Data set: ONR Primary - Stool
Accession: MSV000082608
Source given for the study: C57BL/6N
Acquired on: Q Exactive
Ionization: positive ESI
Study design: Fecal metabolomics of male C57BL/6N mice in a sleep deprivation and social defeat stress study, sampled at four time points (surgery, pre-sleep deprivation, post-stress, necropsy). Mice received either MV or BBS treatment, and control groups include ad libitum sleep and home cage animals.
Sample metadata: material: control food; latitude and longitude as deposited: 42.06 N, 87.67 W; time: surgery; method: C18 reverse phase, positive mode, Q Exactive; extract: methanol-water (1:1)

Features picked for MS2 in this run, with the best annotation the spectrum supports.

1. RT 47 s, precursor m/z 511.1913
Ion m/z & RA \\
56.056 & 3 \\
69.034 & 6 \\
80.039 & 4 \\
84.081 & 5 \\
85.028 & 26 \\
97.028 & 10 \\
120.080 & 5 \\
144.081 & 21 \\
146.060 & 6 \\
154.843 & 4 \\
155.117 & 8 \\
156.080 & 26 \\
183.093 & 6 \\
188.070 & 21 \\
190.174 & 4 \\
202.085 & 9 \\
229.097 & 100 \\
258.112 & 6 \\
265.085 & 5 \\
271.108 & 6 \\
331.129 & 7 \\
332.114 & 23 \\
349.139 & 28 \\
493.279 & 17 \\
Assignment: The ion is C23H31N2O11+. Estimated probability 0.93.
Peak formulas, by exact mass: 69.034 C4H5O+ | 84.081 C5H10N+ | 85.028 C4H5O2+ | 97.028 C5H5O2+ | 120.080 C8H10N+ | 144.081 C10H10N+ | 146.060 C9H8NO+ | 155.117 C8H15N2O+ | 156.080 C11H10N+ | 188.070 C11H10NO2+ | 202.085 C12H12NO2+ | 229.097 C13H13N2O2+ | 258.112 C15H16NO3+ | 265.085 C17H13O3+ | 271.108 C15H15N2O3+ | 331.129 C17H19N2O5+ | 332.114 C17H18NO6+ | 349.139 C17H21N2O6+

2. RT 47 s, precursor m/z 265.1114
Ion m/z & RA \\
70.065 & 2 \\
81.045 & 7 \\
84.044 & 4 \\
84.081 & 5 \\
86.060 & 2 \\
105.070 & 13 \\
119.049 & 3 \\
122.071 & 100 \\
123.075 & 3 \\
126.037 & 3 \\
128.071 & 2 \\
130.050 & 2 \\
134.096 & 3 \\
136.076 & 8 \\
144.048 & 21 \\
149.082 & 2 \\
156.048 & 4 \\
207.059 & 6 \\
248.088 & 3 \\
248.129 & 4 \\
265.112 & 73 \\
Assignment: Best ion formula, uncertain: C12H17N4OS+. Estimated probability 0.80.
Peak formulas, by exact mass: 81.045 C4H5N2+ | 84.044 C4H6NO+ | 84.081 C5H10N+ | 105.070 C8H9+ | 122.071 C6H8N3+ | 136.076 C8H10NO+ | 144.048 C6H10NOS+ | 207.059 C10H11N2OS+ (C2H6N2 lost) | 265.112 precursor

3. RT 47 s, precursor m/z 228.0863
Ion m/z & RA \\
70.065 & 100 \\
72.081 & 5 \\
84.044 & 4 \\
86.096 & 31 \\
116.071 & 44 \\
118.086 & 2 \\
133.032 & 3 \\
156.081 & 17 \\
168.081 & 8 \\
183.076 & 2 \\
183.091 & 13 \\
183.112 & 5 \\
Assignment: Ion C10H14NO5+, likely [M+H]+ of C10H13NO5; structure open. Estimated probability 0.91.
Peak formulas, by exact mass: 70.065 C4H8N+ | 72.081 C4H10N+ | 116.071 C5H10NO2+

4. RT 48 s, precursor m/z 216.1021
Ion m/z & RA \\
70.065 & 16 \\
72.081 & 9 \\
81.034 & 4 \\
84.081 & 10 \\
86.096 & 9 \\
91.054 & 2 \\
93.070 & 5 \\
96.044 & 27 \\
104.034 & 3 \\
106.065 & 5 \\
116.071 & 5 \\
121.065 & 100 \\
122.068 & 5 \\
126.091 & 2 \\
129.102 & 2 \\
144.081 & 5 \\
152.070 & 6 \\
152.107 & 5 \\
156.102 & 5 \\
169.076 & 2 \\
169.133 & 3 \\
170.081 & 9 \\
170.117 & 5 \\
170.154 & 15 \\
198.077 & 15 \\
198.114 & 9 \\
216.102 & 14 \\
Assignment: The ion is C13H14NO2+. Estimated probability 1.00.
Peak formulas, by exact mass: 70.065 C4H8N+ | 81.034 C5H5O+ | 84.081 C5H10N+ | 93.070 C7H9+ | 96.044 C5H6NO+ | 106.065 C7H8N+ | 116.071 C5H10NO2+ | 121.065 C8H9O+ (C5H5NO lost) | 144.081 C10H10N+ (C3H4O2 lost) | 152.070 C8H10NO2+ (C5H4 lost) | 216.102 precursor

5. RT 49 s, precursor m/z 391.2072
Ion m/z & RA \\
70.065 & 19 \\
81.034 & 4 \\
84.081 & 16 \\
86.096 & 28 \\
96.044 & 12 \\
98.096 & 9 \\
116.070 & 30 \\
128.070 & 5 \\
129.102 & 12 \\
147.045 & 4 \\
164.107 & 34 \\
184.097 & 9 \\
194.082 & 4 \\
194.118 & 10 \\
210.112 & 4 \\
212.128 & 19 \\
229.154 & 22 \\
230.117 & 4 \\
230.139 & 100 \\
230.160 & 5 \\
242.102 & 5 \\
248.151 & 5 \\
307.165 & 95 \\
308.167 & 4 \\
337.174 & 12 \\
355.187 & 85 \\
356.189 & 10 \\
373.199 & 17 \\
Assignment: Ion C17H31N2O8+, likely [M+H]+ of C17H30N2O8; structure open. Likely class: Carboxylic acids and derivatives. Estimated probability 0.96.
Structure candidates for C17H30N2O8 [M+H]+, most likely first: 0.15 CC(C)CC(NCC(=O)C(O)C(O)C(O)CO)C(=O)N1CCCC1C(=O)O (in silico) | 0.85 none of these
Peak formulas, by exact mass: 70.065 C4H8N+ | 81.034 C5H5O+ | 84.081 C5H10N+ | 86.096 C5H12N+ | 96.044 C5H6NO+ | 98.096 C6H12N+ | 116.070 C5H10NO2+ | 128.070 C6H10NO2+ | 129.102 C6H13N2O+ | 164.107 C10H14NO+ | 184.097 C9H14NO3+ | 194.118 C11H16NO2+ | 212.128 C11H18NO3+ | 229.154 C11H21N2O3+ | 230.139 C11H20NO4+ | 242.102 C11H16NO5+ | 307.165 C16H23N2O4+ (CH8O4 lost) | 337.174 C17H25N2O5+ (3 H2O lost) | 355.187 C17H27N2O6+ (2 H2O lost)

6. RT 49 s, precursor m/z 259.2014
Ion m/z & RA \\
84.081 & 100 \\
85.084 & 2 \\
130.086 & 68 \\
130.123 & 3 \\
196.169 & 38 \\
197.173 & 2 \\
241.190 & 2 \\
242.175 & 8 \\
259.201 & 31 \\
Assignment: Ion C13H27N2O3+, likely [M+H]+ of C13H26N2O3; structure open. Estimated probability 0.98.
Peak formulas, by exact mass: 84.081 C5H10N+ | 130.086 C6H12NO2+ | 196.169 C12H22NO+ (CH5NO2 lost) | 242.175 C13H24NO3+ (NH3 lost) | 259.201 precursor

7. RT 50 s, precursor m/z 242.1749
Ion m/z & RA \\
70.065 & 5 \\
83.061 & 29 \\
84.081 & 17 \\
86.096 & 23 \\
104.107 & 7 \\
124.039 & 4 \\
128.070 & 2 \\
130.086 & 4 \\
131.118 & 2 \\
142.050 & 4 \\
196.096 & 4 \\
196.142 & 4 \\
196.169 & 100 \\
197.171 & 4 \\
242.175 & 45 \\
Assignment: Ion C13H24NO3+, likely [M+H]+ of C13H23NO3; structure open. Estimated probability 0.83.
Peak formulas, by exact mass: 70.065 C4H8N+ | 84.081 C5H10N+ | 86.096 C5H12N+ | 104.107 C5H14NO+ | 142.050 C6H8NO3+ | 196.169 C12H22NO+ (CH2O2 lost) | 242.175 precursor

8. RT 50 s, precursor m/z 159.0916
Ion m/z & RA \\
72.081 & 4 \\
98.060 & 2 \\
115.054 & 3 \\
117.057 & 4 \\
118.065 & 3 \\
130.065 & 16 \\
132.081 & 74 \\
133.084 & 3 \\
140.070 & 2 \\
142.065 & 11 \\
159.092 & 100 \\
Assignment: Ion C10H11N2+, likely [M+H]+ of C10H10N2; structure open. Estimated probability 0.81.
Structure candidates for C10H10N2 [M+H]+, most likely first: 0.15 1,2,3,4-tetrahydropyrrolo[2,3-b]indole, c1ccc2c3c([nH]c2c1)NCC3 | 0.85 none of these
Peak formulas, by exact mass: 115.054 C9H7+ (CH4N2 lost) | 130.065 C9H8N+ (CH3N lost) | 132.081 C9H10N+ (HCN lost) | 142.065 C10H8N+ (NH3 lost) | 159.092 precursor

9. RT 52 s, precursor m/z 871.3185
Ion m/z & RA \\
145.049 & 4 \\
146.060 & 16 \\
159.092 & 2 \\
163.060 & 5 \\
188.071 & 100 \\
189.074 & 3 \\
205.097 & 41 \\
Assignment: Unassigned.

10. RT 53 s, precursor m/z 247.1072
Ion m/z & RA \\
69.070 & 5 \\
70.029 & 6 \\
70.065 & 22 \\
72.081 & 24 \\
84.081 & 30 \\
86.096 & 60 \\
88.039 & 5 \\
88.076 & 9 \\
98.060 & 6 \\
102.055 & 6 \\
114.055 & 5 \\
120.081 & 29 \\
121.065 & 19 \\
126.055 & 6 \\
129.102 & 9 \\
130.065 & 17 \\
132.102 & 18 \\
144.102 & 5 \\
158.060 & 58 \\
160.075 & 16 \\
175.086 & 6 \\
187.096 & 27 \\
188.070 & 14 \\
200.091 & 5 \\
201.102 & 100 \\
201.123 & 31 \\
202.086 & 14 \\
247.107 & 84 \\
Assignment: Ion C13H15N2O3+, likely [M+H]+ of C13H14N2O3; structure open. Estimated probability 0.89.
Peak formulas, by exact mass: 69.070 C5H9+ | 70.029 C3H4NO+ | 70.065 C4H8N+ | 72.081 C4H10N+ | 84.081 C5H10N+ | 88.039 C3H6NO2+ | 88.076 C4H10NO+ | 98.060 C5H8NO+ | 102.055 C4H8NO2+ | 114.055 C5H8NO2+ | 120.081 C8H10N+ | 121.065 C8H9O+ | 126.055 C6H8NO2+ | 130.065 C9H8N+ | 158.060 C10H8NO+ (C3H7NO2 lost) | 160.075 C10H10NO+ (C3H5NO2 lost) | 175.086 C10H11N2O+ (C3H4O2 lost) | 188.070 C11H10NO2+ (C2H5NO lost) | 201.102 C12H13N2O+ (CH2O2 lost) | 202.086 C12H12NO2+ (CH3NO lost) | 247.107 precursor

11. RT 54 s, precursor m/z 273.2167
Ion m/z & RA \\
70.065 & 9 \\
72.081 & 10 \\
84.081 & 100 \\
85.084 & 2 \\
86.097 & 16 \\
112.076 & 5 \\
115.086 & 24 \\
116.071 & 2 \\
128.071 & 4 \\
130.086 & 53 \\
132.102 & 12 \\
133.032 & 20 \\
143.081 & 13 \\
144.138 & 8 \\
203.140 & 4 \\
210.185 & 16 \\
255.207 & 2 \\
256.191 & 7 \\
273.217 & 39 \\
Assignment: Ion C14H29N2O3+, likely [M+H]+ of C14H28N2O3; structure open. Estimated probability 0.94.
Structure candidates for C14H28N2O3 [M+H]+, most likely first: 0.30 Lys-C8:0, CCCCCCCC(=O)NC(CCCCN)C(=O)O | 0.11 N(6)-(Octanoyl)lysine, CCCCCCCC(=O)NCCCCC(N)C(=O)O | 0.59 none of these
Peak formulas, by exact mass: 70.065 C4H8N+ | 72.081 C4H10N+ | 84.081 C5H10N+ | 86.097 C5H12N+ | 112.076 C6H10NO+ | 115.086 C5H11N2O+ | 128.071 C6H10NO2+ | 130.086 C6H12NO2+ | 132.102 C6H14NO2+ | 143.081 C6H11N2O2+ | 144.138 C8H18NO+ | 210.185 C13H24NO+ (CH5NO2 lost) | 256.191 C14H26NO3+ (NH3 lost) | 273.217 precursor

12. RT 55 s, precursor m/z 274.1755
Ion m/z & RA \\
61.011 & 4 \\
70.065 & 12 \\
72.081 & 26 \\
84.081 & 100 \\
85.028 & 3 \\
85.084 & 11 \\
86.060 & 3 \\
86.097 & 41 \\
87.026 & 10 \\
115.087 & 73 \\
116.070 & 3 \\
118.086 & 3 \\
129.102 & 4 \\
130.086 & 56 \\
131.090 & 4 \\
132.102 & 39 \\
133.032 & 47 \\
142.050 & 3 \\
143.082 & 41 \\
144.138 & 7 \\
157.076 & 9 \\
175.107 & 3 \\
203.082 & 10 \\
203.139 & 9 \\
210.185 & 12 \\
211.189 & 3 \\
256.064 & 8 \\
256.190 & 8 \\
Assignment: Ion C12H24N3O4+, likely [M+H]+ of C12H23N3O4; structure open. Estimated probability 0.99.
Structure candidates for C12H23N3O4 [M+H]+, most likely first: 0.07 Ala-Ala-Leu, CC(C)CC(NC(=O)C(C)NC(=O)C(C)N)C(=O)O | 0.03 Ala-Ala-Ile, CCC(C)C(NC(=O)C(C)NC(=O)C(C)N)C(=O)O | 0.90 none of these
Peak formulas, by exact mass: 70.065 C4H8N+ | 72.081 C4H10N+ | 84.081 C5H10N+ | 86.097 C5H12N+ | 115.087 C5H11N2O+ | 130.086 C6H12NO2+ | 132.102 C6H14NO2+ | 143.082 C6H11N2O2+ | 144.138 C8H18NO+ | 157.076 C10H9N2+ | 203.139 C9H19N2O3+ (C3H5NO lost)
